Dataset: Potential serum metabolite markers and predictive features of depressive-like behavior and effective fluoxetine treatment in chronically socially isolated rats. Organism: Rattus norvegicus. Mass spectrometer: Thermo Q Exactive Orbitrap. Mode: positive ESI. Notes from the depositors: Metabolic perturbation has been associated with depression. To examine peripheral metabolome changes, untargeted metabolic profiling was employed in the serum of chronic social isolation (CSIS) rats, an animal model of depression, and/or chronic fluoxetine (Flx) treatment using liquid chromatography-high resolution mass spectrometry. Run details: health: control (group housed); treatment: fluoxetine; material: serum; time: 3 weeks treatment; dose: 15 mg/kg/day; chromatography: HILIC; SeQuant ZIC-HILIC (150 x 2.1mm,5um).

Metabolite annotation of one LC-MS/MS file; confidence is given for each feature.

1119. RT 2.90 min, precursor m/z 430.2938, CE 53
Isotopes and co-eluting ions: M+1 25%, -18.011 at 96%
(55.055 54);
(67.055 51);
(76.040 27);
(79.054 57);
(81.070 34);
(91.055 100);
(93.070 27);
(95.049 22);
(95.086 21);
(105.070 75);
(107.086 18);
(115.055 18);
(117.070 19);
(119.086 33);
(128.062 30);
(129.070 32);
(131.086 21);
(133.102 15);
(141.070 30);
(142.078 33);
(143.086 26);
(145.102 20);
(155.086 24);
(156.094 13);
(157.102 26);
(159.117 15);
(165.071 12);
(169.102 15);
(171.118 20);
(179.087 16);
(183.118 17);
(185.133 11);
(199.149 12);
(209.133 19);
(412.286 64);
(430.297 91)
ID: Tentative composition C26H40NO4+. Possibly formed in the source. (p = 0.79).
Peaks:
- 55.055 C4H7+
- 67.055 C5H7+
- 76.040 C2H6NO2+
- 79.054 C6H7+
- 81.070 C6H9+
- 91.055 C7H7+
- 93.070 C7H9+
- 95.049 C6H7O+
- 95.086 C7H11+
- 105.070 C8H9+
- 107.086 C8H11+
- 115.055 C9H7+
- 117.070 C9H9+
- 119.086 C9H11+
- 128.062 C10H8+•
- 129.070 C10H9+
- 131.086 C10H11+
- 133.102 C10H13+
- 141.070 C11H9+
- 142.078 C11H10+•
- 143.086 C11H11+
- 145.102 C11H13+
- 155.086 C12H11+
- 156.094 C12H12+•
- 157.102 C12H13+
- 159.117 C12H15+
- 165.071 C13H9+
- 169.102 C13H13+
- 171.118 C13H15+
- 179.087 C14H11+
- 183.118 C14H15+
- 185.133 C14H17+
- 199.149 C15H19+
- 209.133 C16H17+
- 412.286 C26H38NO3+ loss of H2O
- 430.297 precursor

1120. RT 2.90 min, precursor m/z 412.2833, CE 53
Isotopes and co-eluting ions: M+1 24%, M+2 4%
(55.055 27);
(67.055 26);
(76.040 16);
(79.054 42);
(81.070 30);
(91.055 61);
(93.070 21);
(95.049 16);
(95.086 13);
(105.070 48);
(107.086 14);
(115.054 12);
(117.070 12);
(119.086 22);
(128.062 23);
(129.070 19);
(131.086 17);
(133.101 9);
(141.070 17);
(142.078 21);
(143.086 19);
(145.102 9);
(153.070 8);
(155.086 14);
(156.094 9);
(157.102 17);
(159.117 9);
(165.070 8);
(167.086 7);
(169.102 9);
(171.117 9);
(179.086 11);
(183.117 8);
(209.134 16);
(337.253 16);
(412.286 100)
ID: Ion formula C26H38NO3+; adduct and structure open. Possibly formed in the source. (p = 0.93) Possibly an in-source product of 1119.
Peaks:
- 55.055 C4H7+
- 67.055 C5H7+
- 76.040 C2H6NO2+
- 79.054 C6H7+
- 81.070 C6H9+
- 91.055 C7H7+
- 93.070 C7H9+
- 95.049 C6H7O+
- 95.086 C7H11+
- 105.070 C8H9+
- 107.086 C8H11+
- 115.054 C9H7+
- 117.070 C9H9+
- 119.086 C9H11+
- 128.062 C10H8+•
- 129.070 C10H9+
- 131.086 C10H11+
- 133.101 C10H13+
- 141.070 C11H9+
- 142.078 C11H10+•
- 143.086 C11H11+
- 145.102 C11H13+
- 153.070 C12H9+
- 155.086 C12H11+
- 156.094 C12H12+•
- 157.102 C12H13+
- 159.117 C12H15+
- 165.070 C13H9+
- 167.086 C13H11+
- 169.102 C13H13+
- 171.117 C13H15+
- 179.086 C14H11+
- 183.117 C14H15+
- 209.134 C16H17+
- 337.253 C24H33O+ loss of C2H5NO2
- 412.286 precursor

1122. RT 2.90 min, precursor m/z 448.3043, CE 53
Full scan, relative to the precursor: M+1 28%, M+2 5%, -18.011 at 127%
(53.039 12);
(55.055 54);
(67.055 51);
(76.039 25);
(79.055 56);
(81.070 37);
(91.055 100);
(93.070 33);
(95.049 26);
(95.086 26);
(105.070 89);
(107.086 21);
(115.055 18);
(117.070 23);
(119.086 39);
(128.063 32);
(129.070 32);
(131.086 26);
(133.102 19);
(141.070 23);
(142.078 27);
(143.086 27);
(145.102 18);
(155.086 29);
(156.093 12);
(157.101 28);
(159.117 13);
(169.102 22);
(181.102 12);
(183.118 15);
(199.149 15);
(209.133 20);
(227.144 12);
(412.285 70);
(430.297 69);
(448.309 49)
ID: Ion formula C26H42NO5+; adduct and structure open. This ion alone may not settle the call. (p = 0.91).
Peaks:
- 53.039 C4H5+
- 55.055 C4H7+
- 67.055 C5H7+
- 76.039 C2H6NO2+
- 79.055 C6H7+
- 81.070 C6H9+
- 91.055 C7H7+
- 93.070 C7H9+
- 95.049 C6H7O+
- 95.086 C7H11+
- 105.070 C8H9+
- 107.086 C8H11+
- 115.055 C9H7+
- 117.070 C9H9+
- 119.086 C9H11+
- 128.063 C10H8+•
- 129.070 C10H9+
- 131.086 C10H11+
- 133.102 C10H13+
- 141.070 C11H9+
- 142.078 C11H10+•
- 143.086 C11H11+
- 145.102 C11H13+
- 155.086 C12H11+
- 156.093 C12H12+•
- 157.101 C12H13+
- 159.117 C12H15+
- 169.102 C13H13+
- 181.102 C14H13+
- 183.118 C14H15+
- 199.149 C15H19+
- 209.133 C16H17+
- 227.144 C16H19O+
- 412.285 C26H38NO3+ loss of 2 H2O
- 430.297 C26H40NO4+ loss of H2O
- 448.309 precursor

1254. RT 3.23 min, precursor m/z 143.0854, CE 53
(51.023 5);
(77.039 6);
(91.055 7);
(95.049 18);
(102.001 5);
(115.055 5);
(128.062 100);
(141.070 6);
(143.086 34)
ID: Ion formula C11H11+; adduct and structure open. (p = 0.97).
Peaks:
- 51.023 C4H3+ loss of C7H8
- 77.039 C6H5+ loss of C5H6
- 91.055 C7H7+ loss of C4H4
- 115.055 C9H7+ loss of C2H4
- 128.062 C10H8+•
- 143.086 precursor

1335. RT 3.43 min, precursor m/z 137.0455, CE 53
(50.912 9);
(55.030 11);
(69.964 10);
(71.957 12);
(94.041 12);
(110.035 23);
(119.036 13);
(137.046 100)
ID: Likely formula C5H4N4O ([M+H]+, ion C5H5N4O+). (p = 0.96).
Candidates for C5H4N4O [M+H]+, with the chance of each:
- 0.49 Hypoxanthine, Oc1ncnc2nc[nH]c12
- 0.14 Allopurinol, Oc1ncnc2n[nH]cc12
- 0.11 1,8-dihydropurin-6-one, O=c1[nH]cnc2c1=NCN=2
- 0.26 not listed
Peaks:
- 55.030 C2H3N2+ loss of C3H2N2O
- 94.041 C4H4N3+ loss of HNCO
- 110.035 C4H4N3O+ loss of HCN
- 119.036 C5H3N4+ loss of H2O
- 137.046 precursor

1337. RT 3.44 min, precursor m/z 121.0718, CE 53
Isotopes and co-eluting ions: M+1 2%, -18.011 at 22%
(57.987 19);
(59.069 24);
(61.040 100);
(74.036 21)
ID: Ion formula C2H9N4O2+; adduct and structure open. (p = 0.92)

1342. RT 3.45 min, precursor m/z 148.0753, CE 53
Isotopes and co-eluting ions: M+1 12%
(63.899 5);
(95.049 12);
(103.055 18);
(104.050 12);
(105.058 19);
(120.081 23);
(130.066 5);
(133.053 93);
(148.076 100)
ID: Likely formula C9H9NO ([M+H]+, ion C9H10NO+). (p = 0.98).
Peaks:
- 95.049 C6H7O+ loss of C3H3N
- 103.055 C8H7+ loss of CH3NO
- 104.050 C7H6N+ loss of C2H4O
- 105.058 C7H7N+•
- 120.081 C8H10N+ loss of CO
- 130.066 C9H8N+ loss of H2O
- 133.053 C8H7NO+•
- 148.076 precursor

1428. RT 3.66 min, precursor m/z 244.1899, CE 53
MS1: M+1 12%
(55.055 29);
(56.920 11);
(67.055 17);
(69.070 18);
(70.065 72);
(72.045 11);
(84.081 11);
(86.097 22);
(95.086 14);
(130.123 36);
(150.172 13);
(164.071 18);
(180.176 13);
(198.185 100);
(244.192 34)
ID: Likely formula C13H25NO3 ([M+H]+, ion C13H26NO3+). (p = 0.92).
Peaks:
- 55.055 C4H7+ loss of C9H19NO3
- 67.055 C5H7+ loss of C8H19NO3
- 69.070 C5H9+ loss of C8H17NO3
- 70.065 C4H8N+ loss of C9H18O3
- 72.045 C3H6NO+ loss of C10H20O2
- 84.081 C5H10N+ loss of C8H16O3
- 86.097 C5H12N+ loss of C8H14O3
- 95.086 C7H11+ loss of C6H15NO3
- 130.123 C7H16NO+ loss of C6H10O2
- 180.176 C12H22N+ loss of CH2O2 + H2O
- 198.185 C12H24NO+ loss of CH2O2
- 244.192 precursor

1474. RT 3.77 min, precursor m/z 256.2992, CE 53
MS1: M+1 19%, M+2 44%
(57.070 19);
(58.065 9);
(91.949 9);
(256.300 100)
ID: Ion formula C17H38N+; adduct and structure open. Class: Organonitrogen compounds. (p = 1.00).
Candidates, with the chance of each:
- 0.14 Trimethyltetradecylammonium, CCCCCCCCCCCCCC[N+](C)(C)C as [M]+
- 0.08 N,N,13-trimethyltetradecan-1-amine, CC(C)CCCCCCCCCCCCN(C)C as [M+H]+
- 0.06 2-Ethyl-N-(2-ethylhexyl)-N-methyl-1-hexanamine, CCCCC(CC)CN(C)CC(CC)CCCC as [M+H]+
- 0.04 N,N-dimethylpentadecan-1-amine, CCCCCCCCCCCCCCCN(C)C as [M+H]+
- 0.68 not listed
Peaks:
- 57.070 C4H9+ loss of C13H29N
- 58.065 C3H8N+ loss of C14H30
- 256.300 precursor

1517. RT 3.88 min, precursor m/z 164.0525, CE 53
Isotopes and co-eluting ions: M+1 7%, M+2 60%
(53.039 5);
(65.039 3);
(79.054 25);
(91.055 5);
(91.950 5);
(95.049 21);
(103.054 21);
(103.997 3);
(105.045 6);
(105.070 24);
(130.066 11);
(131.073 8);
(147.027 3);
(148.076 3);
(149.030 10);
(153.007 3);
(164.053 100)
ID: Ion formula C9H10NS+; adduct and structure open. (p = 0.97).
Peaks:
- 53.039 C4H5+ loss of C5H5NS
- 65.039 C5H5+ loss of C4H5NS
- 79.054 C6H7+ loss of C3H3NS
- 91.055 C7H7+ loss of C2H3NS
- 103.054 C8H7+ loss of CH3NS
- 105.070 C8H9+ loss of CHNS
- 130.066 C9H8N+ loss of H2S
- 131.073 C9H9N+•
- 147.027 C9H7S+ loss of NH3
- 149.030 C8H7NS+•
- 164.053 precursor

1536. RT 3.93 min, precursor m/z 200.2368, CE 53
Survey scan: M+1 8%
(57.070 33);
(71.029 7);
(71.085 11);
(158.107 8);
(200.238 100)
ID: Ion formula C13H30N+; adduct and structure open. (p = 0.99).
Peaks:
- 57.070 C4H9+ loss of C9H21N
- 71.085 C5H11+ loss of C8H19N
- 200.238 precursor

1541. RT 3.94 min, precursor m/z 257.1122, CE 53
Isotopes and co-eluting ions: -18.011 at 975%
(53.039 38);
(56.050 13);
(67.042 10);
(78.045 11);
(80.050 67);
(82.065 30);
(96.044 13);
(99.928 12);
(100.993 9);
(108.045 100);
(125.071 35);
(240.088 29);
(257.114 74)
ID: Likely formula C11H16N2O5 ([M+H]+, ion C11H17N2O5+). (p = 0.73).
Candidates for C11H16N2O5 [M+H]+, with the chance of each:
- 0.49 1-(beta-Ribofuranosyl)-1,4-dihydronicotinamide, NC(=O)C1=CN(C2OC(CO)C(O)C2O)C=CC1
- 0.51 not listed
Peaks:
- 53.039 C4H5+
- 56.050 C3H6N+
- 80.050 C5H6N+ loss of C6H11NO5
- 82.065 C5H8N+ loss of C6H9NO5
- 96.044 C5H6NO+ loss of C6H11NO4
- 108.045 C6H6NO+ loss of C5H11NO4
- 125.071 C6H9N2O+ loss of C5H8O4
- 240.088 C11H14NO5+ loss of NH3
- 257.114 precursor

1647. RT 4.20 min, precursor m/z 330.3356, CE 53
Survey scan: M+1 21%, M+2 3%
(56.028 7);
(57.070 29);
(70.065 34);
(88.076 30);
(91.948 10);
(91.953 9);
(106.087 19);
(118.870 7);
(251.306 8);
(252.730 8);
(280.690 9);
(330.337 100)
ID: Ion formula C20H44NO2+; adduct and structure open. (p = 0.99).
Candidates, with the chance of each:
- 0.53 2-[hexadecyl(2-hydroxyethyl)amino]ethanol, CCCCCCCCCCCCCCCCN(CCO)CCO as [M+H]+
- 0.04 eicosanoate, CCCCCCCCCCCCCCCCCCCC(=O)O as [M+NH4]+
- 0.43 not listed
Peaks:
- 57.070 C4H9+
- 70.065 C4H8N+
- 88.076 C4H10NO+
- 106.087 C4H12NO2+
- 330.337 precursor

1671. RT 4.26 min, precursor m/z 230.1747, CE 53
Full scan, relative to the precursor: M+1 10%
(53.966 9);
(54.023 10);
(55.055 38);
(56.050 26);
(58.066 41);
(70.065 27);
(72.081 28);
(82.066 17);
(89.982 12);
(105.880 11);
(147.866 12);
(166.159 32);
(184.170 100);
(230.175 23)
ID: Likely formula C12H23NO3 ([M+H]+, ion C12H24NO3+). (p = 0.93).
Peaks:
- 55.055 C4H7+ loss of C8H17NO3
- 56.050 C3H6N+ loss of C9H18O3
- 58.066 C3H8N+ loss of C9H16O3
- 70.065 C4H8N+ loss of C8H16O3
- 72.081 C4H10N+ loss of C8H14O3
- 82.066 C5H8N+ loss of C7H16O3
- 166.159 C11H20N+ loss of CH2O2 + H2O
- 184.170 C11H22NO+ loss of CH2O2
- 230.175 precursor

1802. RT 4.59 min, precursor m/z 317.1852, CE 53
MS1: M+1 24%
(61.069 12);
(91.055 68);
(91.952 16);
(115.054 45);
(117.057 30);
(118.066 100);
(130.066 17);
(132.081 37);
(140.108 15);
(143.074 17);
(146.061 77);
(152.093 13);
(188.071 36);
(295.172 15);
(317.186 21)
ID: Tentative composition C18H25N2O3+. (p = 0.74).
Peaks:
- 91.055 C7H7+
- 115.054 C9H7+
- 117.057 C8H7N+•
- 118.066 C8H8N+ loss of C10H17NO3
- 130.066 C9H8N+ loss of C9H17NO3
- 132.081 C9H10N+ loss of C9H15NO3
- 140.108 C8H14NO+ loss of C10H11NO2
- 143.074 C10H9N+•
- 146.061 C9H8NO+ loss of C9H17NO2
- 188.071 C11H10NO2+ loss of C7H15NO
- 317.186 precursor

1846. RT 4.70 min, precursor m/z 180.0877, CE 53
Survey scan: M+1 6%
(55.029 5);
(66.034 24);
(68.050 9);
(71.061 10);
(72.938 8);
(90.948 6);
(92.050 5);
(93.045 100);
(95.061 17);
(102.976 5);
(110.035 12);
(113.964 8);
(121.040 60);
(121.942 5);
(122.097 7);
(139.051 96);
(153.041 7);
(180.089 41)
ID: Likely formula C7H9N5O ([M+H]+, ion C7H10N5O+). (p = 0.97).
Candidates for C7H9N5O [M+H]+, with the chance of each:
- 0.47 7-deaza-7-aminomethyl-guanine, NCc1c[nH]c2[nH]c(N)nc(=O)c12
- 0.53 not listed
Peaks:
- 55.029 C2H3N2+ loss of C5H7N3O
- 66.034 C4H4N+ loss of C3H6N4O
- 68.050 C4H6N+ loss of C3H4N4O
- 71.061 C3H7N2+ loss of C4H3N3O
- 93.045 C5H5N2+ loss of C2H5N3O
- 95.061 C5H7N2+ loss of C2H3N3O
- 110.035 C4H4N3O+ loss of C3H6N2
- 121.040 C6H5N2O+ loss of CH5N3
- 180.089 precursor

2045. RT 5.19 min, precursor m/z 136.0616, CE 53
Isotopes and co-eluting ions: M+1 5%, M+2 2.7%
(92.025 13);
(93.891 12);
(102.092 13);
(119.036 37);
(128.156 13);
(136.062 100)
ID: Ion formula C5H6N5+; adduct and structure open. Class: Imidazopyrimidines. (p = 1.00).
Peaks:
- 92.025 C4H2N3+ loss of CH4N2
- 119.036 C5H3N4+ loss of NH3
- 136.062 precursor

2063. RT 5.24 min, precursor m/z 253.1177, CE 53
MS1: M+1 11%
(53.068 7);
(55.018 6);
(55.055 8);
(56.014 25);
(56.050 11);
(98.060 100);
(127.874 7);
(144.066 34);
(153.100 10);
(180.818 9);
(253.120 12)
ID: Tentative composition C12H17N2O4+. (p = 0.65).
Peaks:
- 55.018 C3H3O+ loss of C9H14N2O3
- 55.055 C4H7+ loss of C8H10N2O4
- 56.014 C2H2NO+ loss of C10H15NO3
- 56.050 C3H6N+ loss of C9H11NO4
- 98.060 C5H8NO+ loss of C7H9NO3
- 144.066 C6H10NO3+ loss of C6H7NO
- 253.120 precursor
